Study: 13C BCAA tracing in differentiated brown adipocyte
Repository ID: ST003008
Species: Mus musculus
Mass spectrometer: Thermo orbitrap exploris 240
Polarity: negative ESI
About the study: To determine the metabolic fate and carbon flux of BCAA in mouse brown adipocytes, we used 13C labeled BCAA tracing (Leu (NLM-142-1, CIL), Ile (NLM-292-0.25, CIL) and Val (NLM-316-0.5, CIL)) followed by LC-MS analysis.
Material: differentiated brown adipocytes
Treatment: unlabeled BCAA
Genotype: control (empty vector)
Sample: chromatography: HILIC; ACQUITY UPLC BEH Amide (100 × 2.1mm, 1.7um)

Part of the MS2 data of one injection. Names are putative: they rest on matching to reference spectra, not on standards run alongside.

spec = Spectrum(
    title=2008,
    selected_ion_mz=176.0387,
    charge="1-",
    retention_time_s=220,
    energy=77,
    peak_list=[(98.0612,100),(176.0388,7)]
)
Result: Likely formula C6H11NO3S ([M-H]-, ion C6H10NO3S-). Class: Carboxylic acids and derivatives.
Annotated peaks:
  98.0612 C5H8NO- (loss of CH2O2S)
  176.0388 C6H10NO3S- (precursor)

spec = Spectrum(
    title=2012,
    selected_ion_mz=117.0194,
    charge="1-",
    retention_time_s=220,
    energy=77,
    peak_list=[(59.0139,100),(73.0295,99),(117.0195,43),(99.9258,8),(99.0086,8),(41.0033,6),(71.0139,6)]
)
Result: Composition C4H5O4-; not identified further.
Annotated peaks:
  41.0033 C2HO- (loss of C2H4O3)
  59.0139 C2H3O2- (loss of C2H2O2)
  71.0139 C3H3O2- (loss of CH2O2)
  73.0295 C3H5O2- (loss of CO2)
  99.0086 C4H3O3- (loss of H2O)
  117.0195 C4H5O4- (precursor)

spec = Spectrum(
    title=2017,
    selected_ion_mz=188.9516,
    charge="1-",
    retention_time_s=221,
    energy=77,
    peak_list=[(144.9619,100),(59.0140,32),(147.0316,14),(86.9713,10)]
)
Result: Likely formula C7H4Cl2O2 ([M-H]-, ion C7H3Cl2O2-). Class: Benzene and substituted derivatives.
Chance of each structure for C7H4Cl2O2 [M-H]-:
  2,4-Dichlorobenzoic acid, O=C(O)c1ccc(Cl)cc1Cl, p=0.48
  2,6-dichlorobenzoic acid, O=C(O)c1c(Cl)cccc1Cl, p=0.14
  2,5-dichlorobenzoic acid, O=C(O)c1cc(Cl)ccc1Cl, p=0.11
  2,3-dichlorobenzoic acid, O=C(O)c1cccc(Cl)c1Cl, p=0.05
  3,4-dichlorobenzoic acid, O=C(O)c1ccc(Cl)c(Cl)c1, p=0.04
  not listed, p=0.18
Annotated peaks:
  144.9619 C6H3Cl2- (loss of CO2)

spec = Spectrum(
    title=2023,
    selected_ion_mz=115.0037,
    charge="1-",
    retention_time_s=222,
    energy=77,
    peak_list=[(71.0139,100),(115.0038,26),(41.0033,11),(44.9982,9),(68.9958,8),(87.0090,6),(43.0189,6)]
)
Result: Composition C4H3O4-; not identified further.
Annotated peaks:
  41.0033 C2HO- (loss of C2H2O3)
  43.0189 C2H3O- (loss of C2O3)
  44.9982 CHO2- (loss of C3H2O2)
  71.0139 C3H3O2- (loss of CO2)
  87.0090 C3H3O3- (loss of CO)
  115.0038 C4H3O4- (precursor)

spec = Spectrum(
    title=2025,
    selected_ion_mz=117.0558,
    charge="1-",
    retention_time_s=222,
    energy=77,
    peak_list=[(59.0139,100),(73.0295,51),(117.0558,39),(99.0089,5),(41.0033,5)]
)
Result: Composition C5H9O3-; not identified further.
Annotated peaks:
  41.0033 C2HO- (loss of C3H8O2)
  59.0139 C2H3O2- (loss of C3H6O)
  73.0295 C3H5O2- (loss of C2H4O)
  117.0558 C5H9O3- (precursor)

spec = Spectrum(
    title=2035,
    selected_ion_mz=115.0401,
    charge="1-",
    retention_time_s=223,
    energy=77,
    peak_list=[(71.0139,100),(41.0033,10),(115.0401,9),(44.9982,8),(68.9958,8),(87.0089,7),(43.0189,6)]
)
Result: Likely formula C5H8O3 ([M-H]-, ion C5H7O3-).
Annotated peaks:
  41.0033 C2HO- (loss of C3H6O2)
  43.0189 C2H3O- (loss of C3H4O2)
  44.9982 CHO2- (loss of C4H6O)
  71.0139 C3H3O2- (loss of C2H4O)
  87.0089 C3H3O3- (loss of C2H4)
  115.0401 C5H7O3- (precursor)

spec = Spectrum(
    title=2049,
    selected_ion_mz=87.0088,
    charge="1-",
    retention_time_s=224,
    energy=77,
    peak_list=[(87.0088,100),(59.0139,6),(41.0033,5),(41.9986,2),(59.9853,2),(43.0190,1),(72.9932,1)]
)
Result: Composition C3H3O3-; not identified further.
Annotated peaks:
  41.0033 C2HO- (loss of CH2O2)
  43.0190 C2H3O- (loss of CO2)
  59.0139 C2H3O2- (loss of CO)
  72.9932 C2HO3- (loss of CH2)
  87.0088 C3H3O3- (precursor)

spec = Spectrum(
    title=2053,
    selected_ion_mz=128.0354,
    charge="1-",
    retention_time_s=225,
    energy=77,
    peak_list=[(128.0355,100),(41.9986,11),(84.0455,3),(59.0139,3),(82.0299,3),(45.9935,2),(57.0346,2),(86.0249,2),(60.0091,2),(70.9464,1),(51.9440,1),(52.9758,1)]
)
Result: Composition C5H6NO3-; not identified further.
Annotated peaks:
  41.9986 CNO- (loss of C4H6O2)
  57.0346 C3H5O- (loss of C2HNO2)
  59.0139 C2H3O2- (loss of C3H3NO)
  60.0091 CH2NO2- (loss of C4H4O)
  82.0299 C4H4NO- (loss of CH2O2)
  84.0455 C4H6NO- (loss of CO2)
  86.0249 C3H4NO2- (loss of C2H2O)
  128.0355 C5H6NO3- (precursor)

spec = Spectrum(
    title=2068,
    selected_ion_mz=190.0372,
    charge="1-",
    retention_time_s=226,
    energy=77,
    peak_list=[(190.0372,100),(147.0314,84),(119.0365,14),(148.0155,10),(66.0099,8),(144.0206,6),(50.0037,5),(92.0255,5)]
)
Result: Likely formula C7H5N5O2 ([M-H]-, ion C7H4N5O2-). Class: Pteridines and derivatives.
Chance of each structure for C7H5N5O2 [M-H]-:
  2-amino-4-oxo-1H-pteridine-6-carbaldehyde, Nc1nc(=O)c2nc(C=O)cnc2[nH]1, p=0.35
  7-amino-8H-pyrazino[2,3-e][1,3]diazepine-5,9-dione, Nc1nc(=O)c2nccnc2c(=O)[nH]1, p=0.09
  ADG, NC(=O)C1=C2C(=O)N=C(N)N=C2N=C1, p=0.04
  2-amino-7-methylpteridine-4,6-dione, CC1=NC2=NC(N)=NC(=O)C2=NC1=O, p=0.04
  not listed, p=0.48
Annotated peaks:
  50.0037 C3N-
  92.0255 C4H2N3- (loss of C3H2N2O2)
  119.0365 C5H3N4- (loss of C2HNO2)
  190.0372 C7H4N5O2- (precursor)

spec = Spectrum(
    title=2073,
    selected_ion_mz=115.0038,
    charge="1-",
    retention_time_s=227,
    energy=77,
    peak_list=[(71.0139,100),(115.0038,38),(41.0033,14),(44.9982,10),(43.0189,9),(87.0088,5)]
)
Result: Composition C4H3O4-; not identified further.
Annotated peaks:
  41.0033 C2HO- (loss of C2H2O3)
  43.0189 C2H3O- (loss of C2O3)
  44.9982 CHO2- (loss of C3H2O2)
  71.0139 C3H3O2- (loss of CO2)
  87.0088 C3H3O3- (loss of CO)
  115.0038 C4H3O4- (precursor)

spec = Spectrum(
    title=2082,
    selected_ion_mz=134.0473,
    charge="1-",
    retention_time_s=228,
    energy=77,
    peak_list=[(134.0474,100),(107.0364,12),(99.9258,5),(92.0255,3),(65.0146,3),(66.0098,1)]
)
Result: [M-H]-, C5H5N5, Nc1ncnc2nc[nH]c12, Adenine [level 2]. (Organoheterocyclic compounds > Imidazopyrimidines).
Annotated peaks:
  65.0146 C3HN2- (loss of C2H3N3)
  92.0255 C4H2N3- (loss of CH2N2)
  107.0364 C4H3N4- (loss of HCN)
  134.0474 C5H4N5- (precursor)

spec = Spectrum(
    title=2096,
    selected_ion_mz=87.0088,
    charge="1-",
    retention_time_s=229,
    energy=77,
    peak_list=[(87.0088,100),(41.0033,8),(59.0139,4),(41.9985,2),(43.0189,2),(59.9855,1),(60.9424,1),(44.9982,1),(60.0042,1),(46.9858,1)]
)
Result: Composition C3H3O3-; not identified further.
Annotated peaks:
  41.0033 C2HO- (loss of CH2O2)
  43.0189 C2H3O- (loss of CO2)
  44.9982 CHO2- (loss of C2H2O)
  59.0139 C2H3O2- (loss of CO)
  87.0088 C3H3O3- (precursor)

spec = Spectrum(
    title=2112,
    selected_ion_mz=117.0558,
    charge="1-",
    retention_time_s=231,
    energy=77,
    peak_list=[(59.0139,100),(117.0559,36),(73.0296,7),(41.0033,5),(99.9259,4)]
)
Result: Composition C5H9O3-; not identified further.
Annotated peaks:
  41.0033 C2HO- (loss of C3H8O2)
  59.0139 C2H3O2- (loss of C3H6O)
  73.0296 C3H5O2- (loss of C2H4O)
  117.0559 C5H9O3- (precursor)

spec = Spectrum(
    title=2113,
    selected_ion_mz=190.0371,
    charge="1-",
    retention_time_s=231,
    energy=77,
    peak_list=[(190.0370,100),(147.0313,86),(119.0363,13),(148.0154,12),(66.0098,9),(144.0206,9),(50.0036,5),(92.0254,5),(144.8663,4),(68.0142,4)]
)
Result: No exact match. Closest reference: Pterin, N=c1nc(O)c2nccnc2[nH]1 ([M-H]- 162.0421), shifted by +27.9949 (+CO). So [M-H]- of C7H5N5O2. Treat the relationship as a lead only.
Annotated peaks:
  50.0036 C3N-
  92.0254 C4H2N3- (loss of C3H2N2O2)
  119.0363 C5H3N4- (loss of C2HNO2)
  190.0370 C7H4N5O2- (precursor)

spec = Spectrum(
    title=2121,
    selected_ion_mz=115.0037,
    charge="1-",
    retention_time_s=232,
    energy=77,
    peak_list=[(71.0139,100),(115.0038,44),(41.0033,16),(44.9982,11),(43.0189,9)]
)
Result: Composition C4H3O4-; not identified further.
Annotated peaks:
  41.0033 C2HO- (loss of C2H2O3)
  43.0189 C2H3O- (loss of C2O3)
  44.9982 CHO2- (loss of C3H2O2)
  71.0139 C3H3O2- (loss of CO2)
  115.0038 C4H3O4- (precursor)

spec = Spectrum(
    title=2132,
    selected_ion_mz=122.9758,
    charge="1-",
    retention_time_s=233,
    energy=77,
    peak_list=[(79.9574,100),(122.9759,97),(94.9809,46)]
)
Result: Likely formula C2H4O4S ([M-H]-, ion C2H3O4S-). Class: Organic sulfonic acids and derivatives.
Chance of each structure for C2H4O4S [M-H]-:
  Sulfoacetaldehyde, O=CCS(=O)(=O)O, p=0.48
  oxirane-2-sulfonic acid, O=S(=O)(O)C1CO1, p=0.04
  not listed, p=0.48
Annotated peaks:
  94.9809 CH3O3S- (loss of CO)
  122.9759 C2H3O4S- (precursor)

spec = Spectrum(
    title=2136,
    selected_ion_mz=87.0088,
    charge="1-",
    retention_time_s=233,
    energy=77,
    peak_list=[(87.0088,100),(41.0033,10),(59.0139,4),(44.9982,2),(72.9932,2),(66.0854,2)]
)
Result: Composition C3H3O3-; not identified further.
Annotated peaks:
  41.0033 C2HO- (loss of CH2O2)
  44.9982 CHO2- (loss of C2H2O)
  59.0139 C2H3O2- (loss of CO)
  72.9932 C2HO3- (loss of CH2)
  87.0088 C3H3O3- (precursor)

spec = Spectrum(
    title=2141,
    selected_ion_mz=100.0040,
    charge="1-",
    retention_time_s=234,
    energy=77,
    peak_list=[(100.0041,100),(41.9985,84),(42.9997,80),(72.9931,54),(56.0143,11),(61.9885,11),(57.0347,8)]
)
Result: Composition C3H2NO3-; not identified further.
Annotated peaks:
  41.9985 CNO- (loss of C2H2O2)
  56.0143 C2H2NO- (loss of CO2)
  72.9931 C2HO3- (loss of HCN)
  100.0041 C3H2NO3- (precursor)

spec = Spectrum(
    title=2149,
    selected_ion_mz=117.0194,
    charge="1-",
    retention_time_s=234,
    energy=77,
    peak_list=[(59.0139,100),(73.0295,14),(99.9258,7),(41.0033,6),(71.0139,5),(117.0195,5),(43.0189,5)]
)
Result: Composition C4H5O4-; not identified further.
Annotated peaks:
  41.0033 C2HO- (loss of C2H4O3)
  43.0189 C2H3O- (loss of C2H2O3)
  59.0139 C2H3O2- (loss of C2H2O2)
  71.0139 C3H3O2- (loss of CH2O2)
  73.0295 C3H5O2- (loss of CO2)
  117.0195 C4H5O4- (precursor)

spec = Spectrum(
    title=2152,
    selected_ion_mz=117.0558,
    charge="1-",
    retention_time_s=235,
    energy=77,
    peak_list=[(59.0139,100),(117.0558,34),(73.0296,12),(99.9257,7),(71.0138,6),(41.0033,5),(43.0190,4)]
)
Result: Composition C5H9O3-; not identified further.
Annotated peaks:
  41.0033 C2HO- (loss of C3H8O2)
  43.0190 C2H3O- (loss of C3H6O2)
  59.0139 C2H3O2- (loss of C3H6O)
  71.0138 C3H3O2- (loss of C2H6O)
  73.0296 C3H5O2- (loss of C2H4O)
  117.0558 C5H9O3- (precursor)

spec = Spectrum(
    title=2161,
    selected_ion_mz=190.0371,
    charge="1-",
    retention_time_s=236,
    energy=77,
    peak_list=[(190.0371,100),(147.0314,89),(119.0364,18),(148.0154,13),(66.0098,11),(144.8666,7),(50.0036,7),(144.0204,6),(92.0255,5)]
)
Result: Likely formula C7H5N5O2 ([M-H]-, ion C7H4N5O2-). Class: Pteridines and derivatives.
Chance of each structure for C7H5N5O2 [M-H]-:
  2-amino-4-oxo-1H-pteridine-6-carbaldehyde, Nc1nc(=O)c2nc(C=O)cnc2[nH]1, p=0.35
  7-amino-8H-pyrazino[2,3-e][1,3]diazepine-5,9-dione, Nc1nc(=O)c2nccnc2c(=O)[nH]1, p=0.09
  ADG, NC(=O)C1=C2C(=O)N=C(N)N=C2N=C1, p=0.04
  2-amino-7-methylpteridine-4,6-dione, CC1=NC2=NC(N)=NC(=O)C2=NC1=O, p=0.04
  not listed, p=0.48
Annotated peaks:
  50.0036 C3N-
  92.0255 C4H2N3- (loss of C3H2N2O2)
  119.0364 C5H3N4- (loss of C2HNO2)
  190.0371 C7H4N5O2- (precursor)

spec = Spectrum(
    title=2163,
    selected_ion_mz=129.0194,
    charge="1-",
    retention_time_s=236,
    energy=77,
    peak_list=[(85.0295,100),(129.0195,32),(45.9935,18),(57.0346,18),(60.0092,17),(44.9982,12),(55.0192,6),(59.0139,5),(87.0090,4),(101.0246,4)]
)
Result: Likely formula C5H6O4 ([M-H]-, ion C5H5O4-).
Chance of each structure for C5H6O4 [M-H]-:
  3-hydroxy-3-methyloxolane-2,5-dione, CC1(O)CC(=O)OC1=O, p=0.09
  Acetylpyruvic acid, CC(=O)CC(=O)C(=O)O, p=0.04
  2,5-dioxopentanoic acid, O=CCCC(=O)C(=O)O, p=0.03
  not listed, p=0.84
Annotated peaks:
  44.9982 CHO2- (loss of C4H4O2)
  55.0192 C3H3O- (loss of C2H2O3)
  57.0346 C3H5O- (loss of C2O3)
  59.0139 C2H3O2- (loss of C3H2O2)
  85.0295 C4H5O2- (loss of CO2)
  87.0090 C3H3O3- (loss of C2H2O)
  101.0246 C4H5O3- (loss of CO)
  129.0195 C5H5O4- (precursor)

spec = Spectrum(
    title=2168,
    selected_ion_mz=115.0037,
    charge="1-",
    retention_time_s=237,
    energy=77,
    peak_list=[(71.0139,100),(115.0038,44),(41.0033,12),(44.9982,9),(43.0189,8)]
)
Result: Composition C4H3O4-; not identified further.
Annotated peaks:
  41.0033 C2HO- (loss of C2H2O3)
  43.0189 C2H3O- (loss of C2O3)
  44.9982 CHO2- (loss of C3H2O2)
  71.0139 C3H3O2- (loss of CO2)
  115.0038 C4H3O4- (precursor)

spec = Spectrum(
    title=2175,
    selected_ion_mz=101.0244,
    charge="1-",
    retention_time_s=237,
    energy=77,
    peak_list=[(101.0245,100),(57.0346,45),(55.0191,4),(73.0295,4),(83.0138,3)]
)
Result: Composition C4H5O3-; not identified further.
Annotated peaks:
  55.0191 C3H3O- (loss of CH2O2)
  57.0346 C3H5O- (loss of CO2)
  73.0295 C3H5O2- (loss of CO)
  83.0138 C4H3O2- (loss of H2O)
  101.0245 C4H5O3- (precursor)

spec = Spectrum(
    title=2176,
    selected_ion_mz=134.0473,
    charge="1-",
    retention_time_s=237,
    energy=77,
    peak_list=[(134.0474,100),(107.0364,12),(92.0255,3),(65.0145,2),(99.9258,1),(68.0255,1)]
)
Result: Best structure, with high confidence: Adenine, Nc1nc[nH]c2ncnc1-2 (C5H5N5, [M-H]-).
Chance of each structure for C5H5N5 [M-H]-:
  Adenine, Nc1nc[nH]c2ncnc1-2, p=0.95
  not listed, p=0.05
Annotated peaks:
  65.0145 C3HN2- (loss of C2H3N3)
  92.0255 C4H2N3- (loss of CH2N2)
  107.0364 C4H3N4- (loss of HCN)
  134.0474 C5H4N5- (precursor)
